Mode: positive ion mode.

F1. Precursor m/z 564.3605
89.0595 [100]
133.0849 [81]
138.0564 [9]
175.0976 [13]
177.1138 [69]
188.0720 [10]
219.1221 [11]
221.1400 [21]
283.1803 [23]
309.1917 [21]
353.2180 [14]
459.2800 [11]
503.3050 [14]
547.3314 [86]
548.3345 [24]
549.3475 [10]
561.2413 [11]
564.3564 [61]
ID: Fragment formulas: 547.3314 C24H51O13+, 503.3050 C22H47O12+, 459.2800 C20H43O11+, 219.1221 C10H19O5+, 133.0849 C6H13O3+, 89.0595 C4H9O2+. Ion formula C24H54NO13+; adduct and structure open. Class: Organooxygen compounds. Eluted at 80 s.

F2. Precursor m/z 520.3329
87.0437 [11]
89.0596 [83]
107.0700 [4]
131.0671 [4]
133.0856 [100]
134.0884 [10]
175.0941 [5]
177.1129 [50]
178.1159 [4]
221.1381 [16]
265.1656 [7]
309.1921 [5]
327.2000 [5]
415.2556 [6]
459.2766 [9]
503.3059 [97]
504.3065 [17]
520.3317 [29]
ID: Neutral losses: H3N (ammonia) to 503.3059. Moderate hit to undecaethylene glycol, OCCOCCOCCOCCOCCOCCOCCOCCOCCOCCOCCO; C22H46O12 as [M+NH4]+. The formula is firmer than the structure. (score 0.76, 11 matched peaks). Eluted at 76 s.

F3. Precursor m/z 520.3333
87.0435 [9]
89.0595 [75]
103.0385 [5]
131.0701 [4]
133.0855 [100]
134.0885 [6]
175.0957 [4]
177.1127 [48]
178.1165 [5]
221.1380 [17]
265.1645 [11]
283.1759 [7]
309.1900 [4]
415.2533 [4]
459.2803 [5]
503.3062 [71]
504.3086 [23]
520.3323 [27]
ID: Fragment formulas: 133.0855 C6H13O3+, 89.0595 C4H9O2+. [M+NH4]+ of C22H46O12. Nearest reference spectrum undecaethylene glycol, OCCOCCOCCOCCOCCOCCOCCOCCOCCOCCOCCO; the fit is partial, so an isomer is as likely. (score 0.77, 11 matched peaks). Eluted at 77 s.

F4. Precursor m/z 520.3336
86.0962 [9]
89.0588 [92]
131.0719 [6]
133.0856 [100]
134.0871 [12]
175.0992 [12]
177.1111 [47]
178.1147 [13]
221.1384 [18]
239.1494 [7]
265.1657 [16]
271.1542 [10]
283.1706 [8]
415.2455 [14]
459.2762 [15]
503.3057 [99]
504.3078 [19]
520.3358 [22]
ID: Fragment formulas: 503.3057 C22H47O12+, 133.0856 C6H13O3+. Ion formula C22H50NO12+; adduct and structure open. Eluted at 58 s.

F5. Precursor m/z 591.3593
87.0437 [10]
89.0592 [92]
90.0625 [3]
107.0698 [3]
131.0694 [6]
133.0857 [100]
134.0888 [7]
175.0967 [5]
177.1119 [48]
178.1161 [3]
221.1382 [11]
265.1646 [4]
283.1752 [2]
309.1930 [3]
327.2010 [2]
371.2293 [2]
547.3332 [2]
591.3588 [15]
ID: Fragments: 221.1382 C10H21O5+, 177.1119 C8H17O4+, 133.0857 C6H13O3+, 89.0592 C4H9O2+. Putatively HO-PEG13-OH (C26H54O14, [M+H]+): OCCOCCOCCOCCOCCOCCOCCOCCOCCOCCOCCOCCOCCO. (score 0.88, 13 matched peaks). Eluted at 135 s.

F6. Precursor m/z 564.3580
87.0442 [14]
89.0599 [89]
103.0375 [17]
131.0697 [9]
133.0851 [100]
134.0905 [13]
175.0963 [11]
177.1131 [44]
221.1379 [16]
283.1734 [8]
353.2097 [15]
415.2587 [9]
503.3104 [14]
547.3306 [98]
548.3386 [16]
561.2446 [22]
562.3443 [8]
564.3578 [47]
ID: dodecaethylene glycol, OCCOCCOCCOCCOCCOCCOCCOCCOCCOCCOCCOCCO; C24H50O13, [M+NH4]+. No standard was run. Eluted at 89 s.
Candidates for C24H50O13 [M+NH4]+, with the chance of each: 0.93 dodecaethylene glycol, OCCOCCOCCOCCOCCOCCOCCOCCOCCOCCOCCOCCO | 0.07 not listed

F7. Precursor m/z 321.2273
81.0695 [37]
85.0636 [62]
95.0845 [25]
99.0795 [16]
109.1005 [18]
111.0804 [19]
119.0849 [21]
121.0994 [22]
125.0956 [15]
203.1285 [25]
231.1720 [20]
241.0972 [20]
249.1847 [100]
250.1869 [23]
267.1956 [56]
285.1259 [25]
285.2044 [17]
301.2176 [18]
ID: Peaks explained: 267.1956 C16H27O3+, 249.1847 C16H25O2+, 85.0636 C5H9O+. C16H33O6+; most likely C16H32O6 as [M+H]+. No structure assigned. Eluted at 145 s.

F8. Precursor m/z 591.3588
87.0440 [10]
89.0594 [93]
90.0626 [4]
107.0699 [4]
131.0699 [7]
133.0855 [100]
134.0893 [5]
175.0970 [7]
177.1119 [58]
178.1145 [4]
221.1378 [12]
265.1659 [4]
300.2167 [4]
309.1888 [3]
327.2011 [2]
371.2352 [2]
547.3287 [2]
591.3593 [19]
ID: Putatively HO-PEG13-OH (C26H54O14, [M+H]+): OCCOCCOCCOCCOCCOCCOCCOCCOCCOCCOCCOCCOCCO. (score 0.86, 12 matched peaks). Eluted at 132 s.

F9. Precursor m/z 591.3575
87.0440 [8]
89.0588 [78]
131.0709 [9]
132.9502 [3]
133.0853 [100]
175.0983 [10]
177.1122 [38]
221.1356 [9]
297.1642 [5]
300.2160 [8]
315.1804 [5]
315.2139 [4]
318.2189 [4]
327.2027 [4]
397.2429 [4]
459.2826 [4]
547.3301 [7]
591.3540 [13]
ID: Level 3: C26H54O14 | [M+H]+ | HO-PEG13-OH or isomer | OCCOCCOCCOCCOCCOCCOCCOCCOCCOCCOCCOCCOCCO. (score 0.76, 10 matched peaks). Eluted at 129 s.

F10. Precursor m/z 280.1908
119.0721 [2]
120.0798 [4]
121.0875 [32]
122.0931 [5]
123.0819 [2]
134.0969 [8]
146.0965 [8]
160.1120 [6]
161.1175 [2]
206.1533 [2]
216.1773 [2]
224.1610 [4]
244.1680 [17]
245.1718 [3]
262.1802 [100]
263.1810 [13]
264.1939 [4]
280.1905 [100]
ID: Peaks explained: 262.1802 C16H24NO2+, 244.1680 C16H22NO+, 146.0965 C10H12N+, 134.0969 C9H12N+. C16H26NO3+; most likely C16H25NO3 as [M+H]+. No structure assigned. Eluted at 131 s.
Candidates for C16H25NO3 [M+H]+, with the chance of each: 0.06 CC1CC2CC(=O)C3(O)CCCN4CCCC23C4(O)C1 | 0.05 Serratine, CC1(O)CC(O)C23CCCN4CCCC42C(=O)CC3C1 | 0.89 not listed

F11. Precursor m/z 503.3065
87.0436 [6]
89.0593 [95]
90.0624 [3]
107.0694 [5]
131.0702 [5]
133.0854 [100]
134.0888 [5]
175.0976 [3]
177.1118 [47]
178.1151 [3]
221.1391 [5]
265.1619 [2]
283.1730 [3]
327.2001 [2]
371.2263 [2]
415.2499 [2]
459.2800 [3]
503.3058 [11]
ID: Peaks explained: 177.1118 C8H17O4+, 133.0854 C6H13O3+, 89.0593 C4H9O2+, 87.0436 C4H7O2+. Putatively undecaethylene glycol (C22H46O12, [M+H]+): C(COCCOCCOCCOCCOCCOCCOCCOCCO)OCCOCCO. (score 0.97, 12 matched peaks). Eluted at 78 s.

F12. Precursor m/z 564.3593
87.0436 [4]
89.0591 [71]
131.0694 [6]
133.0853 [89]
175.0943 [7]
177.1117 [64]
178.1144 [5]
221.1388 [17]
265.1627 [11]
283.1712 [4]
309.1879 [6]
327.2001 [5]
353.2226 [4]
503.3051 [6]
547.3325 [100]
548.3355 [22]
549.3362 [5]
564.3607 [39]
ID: Peaks explained: 547.3325 C24H51O13+, 177.1117 C8H17O4+, 133.0853 C6H13O3+, 89.0591 C4H9O2+. Level 3: C24H50O13 | [M+NH4]+ | dodecaethylene glycol or isomer | OCCOCCOCCOCCOCCOCCOCCOCCOCCOCCOCCOCCO. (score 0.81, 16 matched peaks). Eluted at 114 s.

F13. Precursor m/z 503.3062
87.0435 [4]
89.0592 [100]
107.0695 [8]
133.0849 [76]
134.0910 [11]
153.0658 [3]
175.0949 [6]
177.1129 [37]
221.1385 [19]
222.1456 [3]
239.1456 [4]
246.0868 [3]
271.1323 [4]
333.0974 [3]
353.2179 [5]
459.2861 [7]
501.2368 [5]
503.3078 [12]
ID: Fragment formulas: 133.0849 C6H13O3+, 89.0592 C4H9O2+. undecaethylene glycol, OCCOCCOCCOCCOCCOCCOCCOCCOCCOCCOCCO; C22H46O12, [M+H]+. No standard was run. Eluted at 57 s.
Candidates for C22H46O12 [M+H]+, with the chance of each: 0.93 undecaethylene glycol, OCCOCCOCCOCCOCCOCCOCCOCCOCCOCCOCCO | 0.07 not listed

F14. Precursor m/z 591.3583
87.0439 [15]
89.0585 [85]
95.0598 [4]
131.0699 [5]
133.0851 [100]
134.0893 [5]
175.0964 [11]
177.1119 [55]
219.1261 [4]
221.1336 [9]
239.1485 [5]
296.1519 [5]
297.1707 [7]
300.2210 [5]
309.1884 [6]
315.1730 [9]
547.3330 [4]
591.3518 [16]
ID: Fragment formulas: 177.1119 C8H17O4+, 133.0851 C6H13O3+, 89.0585 C4H9O2+. HO-PEG13-OH, OCCOCCOCCOCCOCCOCCOCCOCCOCCOCCOCCOCCOCCO; C26H54O14, [M+H]+. No standard was run. Class: Organooxygen compounds. Eluted at 128 s.
Candidates for C26H54O14 [M+H]+, with the chance of each: 0.91 HO-PEG13-OH, OCCOCCOCCOCCOCCOCCOCCOCCOCCOCCOCCOCCOCCO | 0.09 not listed

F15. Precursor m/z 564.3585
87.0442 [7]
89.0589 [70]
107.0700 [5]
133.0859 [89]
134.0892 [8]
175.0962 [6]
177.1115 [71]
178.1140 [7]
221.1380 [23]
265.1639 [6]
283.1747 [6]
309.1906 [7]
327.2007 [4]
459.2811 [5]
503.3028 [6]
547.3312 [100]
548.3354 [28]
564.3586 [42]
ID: Neutral losses: H3N (ammonia) to 547.3312. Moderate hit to dodecaethylene glycol, OCCOCCOCCOCCOCCOCCOCCOCCOCCOCCOCCOCCO; C24H50O13 as [M+NH4]+. The formula is firmer than the structure. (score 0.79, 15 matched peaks). Eluted at 116 s.

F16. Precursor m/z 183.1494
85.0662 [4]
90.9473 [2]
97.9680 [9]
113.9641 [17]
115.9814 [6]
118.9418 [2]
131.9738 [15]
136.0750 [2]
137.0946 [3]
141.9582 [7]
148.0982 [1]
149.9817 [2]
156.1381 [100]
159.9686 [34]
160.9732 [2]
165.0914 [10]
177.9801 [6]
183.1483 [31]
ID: C10H19N2O+; most likely C10H18N2O as [M+H]+. No structure assigned. Eluted at 86 s.

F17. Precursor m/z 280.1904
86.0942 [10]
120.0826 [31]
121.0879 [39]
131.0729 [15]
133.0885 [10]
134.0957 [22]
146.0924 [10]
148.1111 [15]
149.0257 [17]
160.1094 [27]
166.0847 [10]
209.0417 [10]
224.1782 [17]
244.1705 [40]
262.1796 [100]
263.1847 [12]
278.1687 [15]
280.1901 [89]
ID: Assigned ions: 262.1796 C16H24NO2+, 148.1111 C10H14N+, 134.0957 C9H12N+. Ion formula C16H26NO3+; adduct and structure open. Eluted at 119 s.
Candidates for C16H25NO3 [M+H]+, with the chance of each: 0.14 Serratine, CC1(O)CC(O)C23CCCN4CCCC42C(=O)CC3C1 | 0.08 CC1CC2CC(=O)C3(O)CCCN4CCCC23C4(O)C1 | 0.05 CC1CC(O)C23CCCN4CCCC42C(=O)CC3C1O | 0.03 CC1CC2CC(=O)C3(O)CCCN4CCCC2(O)C43C1 | 0.70 not listed

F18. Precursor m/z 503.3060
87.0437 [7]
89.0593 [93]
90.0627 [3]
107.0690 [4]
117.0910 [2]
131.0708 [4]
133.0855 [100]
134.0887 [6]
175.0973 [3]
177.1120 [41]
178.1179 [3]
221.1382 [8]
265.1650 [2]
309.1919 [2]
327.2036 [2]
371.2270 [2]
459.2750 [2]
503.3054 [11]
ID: Main product ions: 133.0855 C6H13O3+, 89.0593 C4H9O2+. Putatively undecaethylene glycol (C22H46O12, [M+H]+): OCCOCCOCCOCCOCCOCCOCCOCCOCCOCCOCCO. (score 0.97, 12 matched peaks). Eluted at 76 s.

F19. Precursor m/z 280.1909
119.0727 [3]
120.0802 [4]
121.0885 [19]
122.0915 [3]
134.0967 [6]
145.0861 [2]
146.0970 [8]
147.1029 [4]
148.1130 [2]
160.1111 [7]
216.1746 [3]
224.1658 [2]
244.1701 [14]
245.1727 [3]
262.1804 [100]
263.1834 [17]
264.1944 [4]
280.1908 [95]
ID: Peaks explained: 262.1804 C16H24NO2+, 244.1701 C16H22NO+, 146.0970 C10H12N+. Ion formula C16H26NO3+; adduct and structure open. Eluted at 130 s.

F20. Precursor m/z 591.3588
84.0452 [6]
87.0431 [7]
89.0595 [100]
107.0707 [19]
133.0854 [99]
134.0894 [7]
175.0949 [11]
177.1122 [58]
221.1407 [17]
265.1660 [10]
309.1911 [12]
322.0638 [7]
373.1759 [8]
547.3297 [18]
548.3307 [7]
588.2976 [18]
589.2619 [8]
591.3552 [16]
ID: Assigned ions: 177.1122 C8H17O4+, 133.0854 C6H13O3+, 89.0595 C4H9O2+. Tentative: HO-PEG13-OH (C26H54O14, [M+H]+), C(COCCOCCOCCOCCO)OCCOCCOCCOCCOCCOCCOCCOCCO, or a close isomer. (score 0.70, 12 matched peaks). Eluted at 124 s.

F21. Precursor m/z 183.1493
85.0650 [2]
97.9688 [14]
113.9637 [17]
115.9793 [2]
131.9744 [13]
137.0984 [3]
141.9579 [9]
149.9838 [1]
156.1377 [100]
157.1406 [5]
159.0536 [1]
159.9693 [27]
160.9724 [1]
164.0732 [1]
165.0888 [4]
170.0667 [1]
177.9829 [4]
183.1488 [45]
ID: C10H19N2O+; most likely C10H18N2O as [M+H]+. No structure assigned. Eluted at 87 s.

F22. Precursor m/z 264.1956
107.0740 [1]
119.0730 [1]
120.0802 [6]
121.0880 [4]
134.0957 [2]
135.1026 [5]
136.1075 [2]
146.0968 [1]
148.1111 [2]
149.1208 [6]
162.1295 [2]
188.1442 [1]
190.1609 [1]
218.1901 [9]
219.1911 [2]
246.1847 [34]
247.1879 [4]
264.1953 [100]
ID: Fragments: 246.1847 C16H24NO+, 218.1901 C15H24N+, 148.1111 C10H14N+, 120.0802 C8H10N+. C16H26NO2+; most likely C16H25NO2 as [M+H]+. No structure assigned. Eluted at 145 s.
Candidates for C16H25NO2 [M+H]+, with the chance of each: 0.54 10-(6-methyl-2-pyridinyl)decanoic acid, Cc1cccc(CCCCCCCCCC(=O)O)n1 | 0.46 not listed

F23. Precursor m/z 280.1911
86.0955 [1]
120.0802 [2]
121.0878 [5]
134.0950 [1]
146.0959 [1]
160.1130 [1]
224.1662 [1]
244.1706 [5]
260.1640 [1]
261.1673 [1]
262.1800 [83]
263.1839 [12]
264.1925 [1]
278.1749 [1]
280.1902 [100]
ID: Best ion formula, uncertain: C16H26NO3+. Eluted at 130 s.

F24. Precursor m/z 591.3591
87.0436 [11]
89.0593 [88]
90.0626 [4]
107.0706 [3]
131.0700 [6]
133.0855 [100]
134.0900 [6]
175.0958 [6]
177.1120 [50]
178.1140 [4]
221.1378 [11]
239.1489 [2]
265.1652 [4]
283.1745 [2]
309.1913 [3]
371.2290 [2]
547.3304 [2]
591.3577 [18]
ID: Peaks explained: 221.1378 C10H21O5+, 177.1120 C8H17O4+, 175.0958 C8H15O4+, 133.0855 C6H13O3+, 89.0593 C4H9O2+, 87.0436 C4H7O2+. Putatively HO-PEG13-OH (C26H54O14, [M+H]+): OCCOCCOCCOCCOCCOCCOCCOCCOCCOCCOCCOCCOCCO. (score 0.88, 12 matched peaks). Eluted at 135 s.

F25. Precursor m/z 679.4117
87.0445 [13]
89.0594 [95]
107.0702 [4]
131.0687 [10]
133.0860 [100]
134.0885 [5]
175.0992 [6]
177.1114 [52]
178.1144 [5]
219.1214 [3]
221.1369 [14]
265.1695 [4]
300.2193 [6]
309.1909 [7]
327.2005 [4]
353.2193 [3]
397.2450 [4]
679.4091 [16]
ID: Assigned ions: 177.1114 C8H17O4+, 133.0860 C6H13O3+, 89.0594 C4H9O2+. Ion formula C30H63O16+; adduct and structure open. Eluted at 144 s.

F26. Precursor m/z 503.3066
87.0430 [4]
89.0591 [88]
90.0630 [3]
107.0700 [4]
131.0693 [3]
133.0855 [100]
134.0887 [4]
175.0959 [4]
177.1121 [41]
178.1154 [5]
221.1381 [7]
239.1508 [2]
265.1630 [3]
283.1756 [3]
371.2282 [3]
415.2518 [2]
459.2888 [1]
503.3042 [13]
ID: Peaks explained: 133.0855 C6H13O3+, 89.0591 C4H9O2+. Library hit: undecaethylene glycol; C22H46O12; [M+H]+; OCCOCCOCCOCCOCCOCCOCCOCCOCCOCCOCCO. A positional isomer or stereoisomer could give the same spectrum. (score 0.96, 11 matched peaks). Eluted at 77 s.

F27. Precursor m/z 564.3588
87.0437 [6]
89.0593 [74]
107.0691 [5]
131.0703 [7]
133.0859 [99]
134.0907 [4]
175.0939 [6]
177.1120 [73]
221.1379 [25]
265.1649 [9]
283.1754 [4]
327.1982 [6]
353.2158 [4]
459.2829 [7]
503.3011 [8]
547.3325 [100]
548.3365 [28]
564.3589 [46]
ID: The precursor loses H3N (ammonia) to 547.3325. C24H50O13, [M+NH4]+: dodecaethylene glycol or an isomer (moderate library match). OCCOCCOCCOCCOCCOCCOCCOCCOCCOCCOCCOCCO. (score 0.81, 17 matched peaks). Eluted at 113 s.

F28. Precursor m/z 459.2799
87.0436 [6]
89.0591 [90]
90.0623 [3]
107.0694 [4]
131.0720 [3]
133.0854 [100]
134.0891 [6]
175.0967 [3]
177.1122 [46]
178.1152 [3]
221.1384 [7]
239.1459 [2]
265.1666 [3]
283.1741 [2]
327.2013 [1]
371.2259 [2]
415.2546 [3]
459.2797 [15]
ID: Main product ions: 221.1384 C10H21O5+, 177.1122 C8H17O4+, 133.0854 C6H13O3+, 107.0694 C4H11O3+, 89.0591 C4H9O2+, 87.0436 C4H7O2+. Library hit: decaethylene glycol; C20H42O11; [M+H]+; OCCOCCOCCOCCOCCOCCOCCOCCOCCOCCO. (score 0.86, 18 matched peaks). Eluted at 58 s.

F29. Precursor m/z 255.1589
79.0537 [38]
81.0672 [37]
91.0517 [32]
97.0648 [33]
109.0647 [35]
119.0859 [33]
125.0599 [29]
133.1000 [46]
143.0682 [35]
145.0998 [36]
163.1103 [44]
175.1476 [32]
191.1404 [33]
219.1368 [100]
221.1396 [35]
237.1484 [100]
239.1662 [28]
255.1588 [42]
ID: Assigned ions: 237.1484 C14H21O3+, 219.1368 C14H19O2+, 133.1000 C10H13+. Ion formula C14H23O4+; adduct and structure open. Eluted at 141 s.

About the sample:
Organism or sample type: Homo sapiens
Acquired on: maXis
Study design: Stool or swab samples from American Gut Project participants were compared by dietary plant diversity: people eating more than 30 types of plants per week versus fewer than 10. Untargeted LC-MS data were processed with MZmine for feature-based molecular networking.
Run details: method: maXis QTOF LC-MS; treatment: diet with more than 30 types of plants
Study: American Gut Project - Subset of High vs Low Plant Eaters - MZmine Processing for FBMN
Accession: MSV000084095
